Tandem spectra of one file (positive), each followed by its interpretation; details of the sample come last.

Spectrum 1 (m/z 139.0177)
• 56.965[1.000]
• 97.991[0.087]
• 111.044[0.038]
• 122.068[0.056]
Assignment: Unknown. Retention 2.1 min.

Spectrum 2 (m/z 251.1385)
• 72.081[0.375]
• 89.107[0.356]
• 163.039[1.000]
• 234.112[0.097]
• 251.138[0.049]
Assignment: [M+H]+ of C13H18N2O3. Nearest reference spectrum Caffeoyl putrescin, NCCCCNC(=O)C=Cc1ccc(O)c(O)c1; the fit is partial, so an isomer is as likely. Retention 2.2 min.
Fragment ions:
  72.081 = C4H10N+
  89.107 = C4H13N2+
  163.039 = C9H7O3+ loss of C4H12N2
  234.112 = C13H16NO3+ loss of NH3
  251.138 = C13H19N2O3+ (precursor)

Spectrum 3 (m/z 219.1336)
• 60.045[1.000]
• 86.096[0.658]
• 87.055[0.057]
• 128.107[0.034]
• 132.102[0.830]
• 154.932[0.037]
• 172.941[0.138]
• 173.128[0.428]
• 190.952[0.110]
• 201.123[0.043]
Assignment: [M+H]+, C9H18N2O4, CC(C)CC(NC(=O)C(N)CO)C(=O)O, Serylleucine [level 2] Stereochemistry is not determined. Retention 2.3 min.
Fragment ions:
  60.045 = C2H6NO+
  86.096 = C5H12N+
  87.055 = C3H7N2O+
  128.107 = C7H14NO+ loss of C2H5NO3
  132.102 = C6H14NO2+ loss of C3H5NO2
  173.128 = C8H17N2O2+ loss of CH2O2
  201.123 = C9H17N2O3+ loss of H2O

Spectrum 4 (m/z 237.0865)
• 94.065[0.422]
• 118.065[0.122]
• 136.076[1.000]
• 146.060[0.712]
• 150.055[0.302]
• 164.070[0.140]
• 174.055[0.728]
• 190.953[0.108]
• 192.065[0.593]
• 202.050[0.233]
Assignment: Level 2: Formylkynurenine | C11H12N2O4 | [M+H]+ | NC(CC(=O)c1ccccc1NC=O)C(=O)O. Retention 2.4 min.
Fragment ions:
  94.065 = C6H8N+
  118.065 = C8H8N+
  136.076 = C8H10NO+
  146.060 = C9H8NO+ loss of C2H5NO3
  150.055 = C8H8NO2+ (*C(=O)c1ccccc1NC=O)
  164.070 = C9H10NO2+ (*CC(=O)c1ccccc1NC=O)
  174.055 = C10H8NO2+ loss of CH5NO2
  192.065 = C10H10NO3+ loss of CH3NO
  202.050 = C11H8NO3+ loss of H2O + NH3

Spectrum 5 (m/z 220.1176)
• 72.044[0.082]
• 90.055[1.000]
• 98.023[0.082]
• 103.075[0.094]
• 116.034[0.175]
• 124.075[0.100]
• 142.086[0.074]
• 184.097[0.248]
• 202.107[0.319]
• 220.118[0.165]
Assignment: pantothenic acid, C9H17NO5, [M+H]+, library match (level 2). SMILES OC(C(=O)NCCC(=O)O)C(C)(C)CO. Retention 2.6 min.
Fragment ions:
  72.044 = C3H6NO+
  90.055 = C3H8NO2+
  98.023 = C4H4NO2+
  103.075 = C5H11O2+ (*C(O)C(C)(C)CO)
  116.034 = C4H6NO3+ (*C(=O)NCCC(=O)O)
  124.075 = C7H10NO+ loss of C2H8O4
  142.086 = C7H12NO2+ loss of C2H6O3
  184.097 = C9H14NO3+ loss of 2 H2O
  202.107 = C9H16NO4+ loss of H2O
  220.118 = C9H18NO5+ (precursor)

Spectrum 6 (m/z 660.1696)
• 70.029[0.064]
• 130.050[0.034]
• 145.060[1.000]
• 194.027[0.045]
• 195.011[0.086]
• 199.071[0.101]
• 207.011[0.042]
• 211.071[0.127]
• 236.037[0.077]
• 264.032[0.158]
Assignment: Composition C26H34N3O15S+; not identified further. Retention 2.9 min.
Fragment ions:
  70.029 = C3H4NO+
  145.060 = C5H9N2O3+
  194.027 = C9H8NO2S+
  195.011 = C9H7O3S+
  199.071 = C8H11N2O4+
  207.011 = C10H7O3S+
  211.071 = C9H11N2O4+
  236.037 = C11H10NO3S+
  264.032 = C12H10NO4S+

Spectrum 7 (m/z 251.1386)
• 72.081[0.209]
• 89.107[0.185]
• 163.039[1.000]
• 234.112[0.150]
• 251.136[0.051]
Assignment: [M+H]+ of C13H18N2O3. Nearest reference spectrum Caffeoyl putrescin, NCCCCNC(=O)C=Cc1ccc(O)c(O)c1; the fit is partial, so an isomer is as likely. Retention 3.0 min.
Fragment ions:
  72.081 = C4H10N+
  89.107 = C4H13N2+
  163.039 = C9H7O3+ loss of C4H12N2
  234.112 = C13H16NO3+ loss of NH3
  251.136 = C13H19N2O3+ (precursor)

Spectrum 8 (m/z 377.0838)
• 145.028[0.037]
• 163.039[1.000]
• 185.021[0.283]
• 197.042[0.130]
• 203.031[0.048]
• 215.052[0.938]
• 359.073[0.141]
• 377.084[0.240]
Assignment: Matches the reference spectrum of Chlorogenic Acid. Formula C16H18O9, ion [M+Na]+, structure O=C(C=Cc1ccc(O)c(O)c1)OC1CC(O)(C(=O)O)CC(O)C1O. Retention 3.1 min.
Fragment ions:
  163.039 = C9H7O3+ caffeoyl acylium
  185.021 = C9H6NaO3+
  197.042 = C7H10NaO5+
  215.052 = C7H12NaO6+
  359.073 = C16H16NaO8+ loss of H2O
  377.084 = C16H18NaO9+ (precursor)

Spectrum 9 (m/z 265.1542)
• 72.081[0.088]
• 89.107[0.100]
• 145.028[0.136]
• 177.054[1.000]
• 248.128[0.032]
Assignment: Level 2: Feruloylputrescine | C14H20N2O3 | [M+H]+ | COc1cc(C=CC(=O)NCCCCN)ccc1O. Retention 3.1 min.
Fragment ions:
  72.081 = C4H10N+ (*CCCCN)
  89.107 = C4H13N2+ (*NCCCCN)
  145.028 = C9H5O2+
  177.054 = C10H9O3+ feruloyl acylium
  248.128 = C14H18NO3+ loss of NH3

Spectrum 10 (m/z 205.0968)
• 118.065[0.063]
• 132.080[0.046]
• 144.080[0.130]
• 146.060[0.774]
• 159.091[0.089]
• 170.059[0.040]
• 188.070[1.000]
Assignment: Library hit: Tryptophan; C11H12N2O2; [M+H]+; NC(Cc1c[nH]c2ccccc12)C(=O)O. Alternative with the same formula: O=C(O)CNCc1c[nH]c2ccccc12. Retention 3.2 min.
Fragment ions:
  118.065 = C8H8N+ loss of C3H5NO2
  132.080 = C9H10N+ loss of C2H3NO2
  144.080 = C10H10N+ loss of CH3NO2
  146.060 = C9H8NO+ loss of C2H5NO
  159.091 = C10H11N2+ loss of CH2O2
  170.059 = C11H8NO+ loss of H2O + NH3
  188.070 = C11H10NO2+ loss of NH3

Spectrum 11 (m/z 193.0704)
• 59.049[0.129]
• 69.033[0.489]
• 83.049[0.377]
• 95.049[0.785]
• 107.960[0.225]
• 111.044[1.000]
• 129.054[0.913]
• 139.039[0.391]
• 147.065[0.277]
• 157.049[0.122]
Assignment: C7H12O6, seen as [M+H]+. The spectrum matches Quinic acid, O=C(O)C1(O)CC(O)C(O)C(O)C1 (MSI level 2). Retention 3.6 min.
Fragment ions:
  69.033 = C4H5O+
  83.049 = C5H7O+
  95.049 = C6H7O+ loss of CH6O5
  111.044 = C6H7O2+ loss of CH6O4
  129.054 = C6H9O3+ loss of CH2O2 + H2O
  139.039 = C7H7O3+ loss of 3 H2O
  147.065 = C6H11O4+ loss of CH2O2
  157.049 = C7H9O4+ loss of 2 H2O

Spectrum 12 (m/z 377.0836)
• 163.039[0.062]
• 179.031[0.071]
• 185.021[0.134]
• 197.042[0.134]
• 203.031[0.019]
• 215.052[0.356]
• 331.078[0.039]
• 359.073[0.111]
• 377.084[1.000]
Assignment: [M+Na]+, C16H18O9, O=C(C=Cc1ccc(O)c(O)c1)OC1CC(O)(C(=O)O)CC(O)C1O, Chlorogenic Acid [level 2]. Retention 3.8 min.
Fragment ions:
  163.039 = C9H7O3+ caffeoyl acylium
  179.031 = C7H8NaO4+
  185.021 = C9H6NaO3+
  197.042 = C7H10NaO5+
  215.052 = C7H12NaO6+
  359.073 = C16H16NaO8+ loss of H2O
  377.084 = C16H18NaO9+ (precursor)

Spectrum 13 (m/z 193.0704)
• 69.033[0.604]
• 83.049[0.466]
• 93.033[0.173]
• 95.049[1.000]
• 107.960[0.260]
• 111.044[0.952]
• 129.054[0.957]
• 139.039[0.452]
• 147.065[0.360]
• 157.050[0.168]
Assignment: Neutral formula C7H12O6 ([M+H]+); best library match Quinic acid, SMILES C(=O)(O)C1(O)CC(O)C(O)C(O)C1. Retention 4.2 min.
Fragment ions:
  69.033 = C4H5O+
  83.049 = C5H7O+
  93.033 = C6H5O+
  95.049 = C6H7O+ loss of CH6O5
  111.044 = C6H7O2+ loss of CH6O4
  129.054 = C6H9O3+ loss of CH2O2 + H2O
  139.039 = C7H7O3+ loss of 3 H2O
  147.065 = C6H11O4+ loss of CH2O2
  157.050 = C7H9O4+ loss of 2 H2O

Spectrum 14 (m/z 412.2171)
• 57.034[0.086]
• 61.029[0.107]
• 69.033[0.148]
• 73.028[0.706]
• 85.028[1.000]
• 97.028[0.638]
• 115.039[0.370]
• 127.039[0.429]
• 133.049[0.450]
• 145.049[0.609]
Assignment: Tentative: 3-Hexenylvicianoside (C17H30O10, [M+NH4]+), CCC=CCCOC1OC(COC2OCC(O)C(O)C2O)C(O)C(O)C1O, or a close isomer. Retention 4.5 min.
Fragment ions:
  57.034 = C3H5O+
  61.029 = C2H5O2+
  69.033 = C4H5O+
  73.028 = C3H5O2+
  85.028 = C4H5O2+
  97.028 = C5H5O2+
  115.039 = C5H7O3+
  127.039 = C6H7O3+
  133.049 = C5H9O4+
  145.049 = C6H9O4+

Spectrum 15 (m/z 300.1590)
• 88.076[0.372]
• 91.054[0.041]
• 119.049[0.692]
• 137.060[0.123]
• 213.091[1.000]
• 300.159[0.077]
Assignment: Ion C18H22NO3+, likely [M+H]+ of C18H21NO3; structure open. Retention 4.7 min.
Fragment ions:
  88.076 = C4H10NO+
  91.054 = C7H7+
  119.049 = C8H7O+
  137.060 = C8H9O2+
  213.091 = C14H13O2+ loss of C4H9NO
  300.159 = C18H22NO3+ (precursor)

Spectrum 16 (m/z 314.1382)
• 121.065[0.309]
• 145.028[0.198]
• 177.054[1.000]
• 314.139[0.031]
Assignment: feruloyltyramine, C18H19NO4, [M+H]+, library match (level 2). SMILES c1(CCNC(=O)C=Cc2ccc(O)c(OC)c2)ccc(O)cc1. Retention 4.9 min.
Fragment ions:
  121.065 = C8H9O+ (*CCc1ccc(O)cc1)
  145.028 = C9H5O2+
  177.054 = C10H9O3+ feruloyl acylium
  314.139 = C18H20NO4+ (precursor)

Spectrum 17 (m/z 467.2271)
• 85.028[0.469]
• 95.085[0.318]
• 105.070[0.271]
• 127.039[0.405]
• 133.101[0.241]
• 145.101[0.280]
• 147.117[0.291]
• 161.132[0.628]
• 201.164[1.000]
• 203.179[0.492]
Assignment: Composition C24H35O9+; not identified further. Retention 5.4 min.
Fragment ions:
  85.028 = C4H5O2+
  95.085 = C7H11+
  105.070 = C8H9+
  127.039 = C6H7O3+
  133.101 = C10H13+
  145.101 = C11H13+
  147.117 = C11H15+
  161.132 = C12H17+
  201.164 = C15H21+
  203.179 = C15H23+

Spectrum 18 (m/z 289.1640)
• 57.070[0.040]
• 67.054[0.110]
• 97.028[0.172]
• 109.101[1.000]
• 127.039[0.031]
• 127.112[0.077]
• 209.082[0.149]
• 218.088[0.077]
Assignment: Composition C14H25O6+; not identified further. Retention 5.7 min.
Fragment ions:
  57.070 = C4H9+
  67.054 = C5H7+
  97.028 = C5H5O2+
  109.101 = C8H13+
  127.112 = C8H15O+

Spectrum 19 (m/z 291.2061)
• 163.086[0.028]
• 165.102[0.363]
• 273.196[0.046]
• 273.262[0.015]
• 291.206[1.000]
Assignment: Ion C17H27N2O2+, likely [M+H]+ of C17H26N2O2; structure open. Retention 5.7 min.
Structure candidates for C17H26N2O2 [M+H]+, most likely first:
  CCCCCCCC(=O)N1CCC(O)C1c1cccnc1 (in silico) 0.15
  CCCCCCCC(=O)N1CC(O)CC1c1cccnc1 (in silico) 0.04
  something else 0.81
Fragment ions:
  163.086 = C9H11N2O+
  165.102 = C9H13N2O+
  273.196 = C17H25N2O+ loss of H2O
  291.206 = C17H27N2O2+ (precursor)

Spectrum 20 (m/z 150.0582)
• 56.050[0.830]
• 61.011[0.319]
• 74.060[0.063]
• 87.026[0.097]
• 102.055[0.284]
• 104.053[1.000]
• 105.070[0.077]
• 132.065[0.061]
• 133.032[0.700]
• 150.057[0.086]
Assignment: [M+H]+, C5H11NO2S, CSCCC(N)C(=O)O, Methionine [level 2]. Retention 6.0 min.
Fragment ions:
  56.050 = C3H6N+ loss of C2H6O2S
  61.011 = C2H5S+ loss of C3H7NO2
  74.060 = C3H8NO+ loss of C2H4OS
  87.026 = C4H7S+ loss of CH5NO2
  102.055 = C4H8NO2+ loss of CH4S
  104.053 = C4H10NS+ loss of CH2O2
  133.032 = C5H9O2S+ loss of NH3
  150.057 = C5H12NO2S+ (precursor)

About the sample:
Organism: Nicotiana benthamiana
Mass spectrometer: Q Exactive
Sample metadata: genotype: transient expression of PmSPS1 and KOMT1
Study: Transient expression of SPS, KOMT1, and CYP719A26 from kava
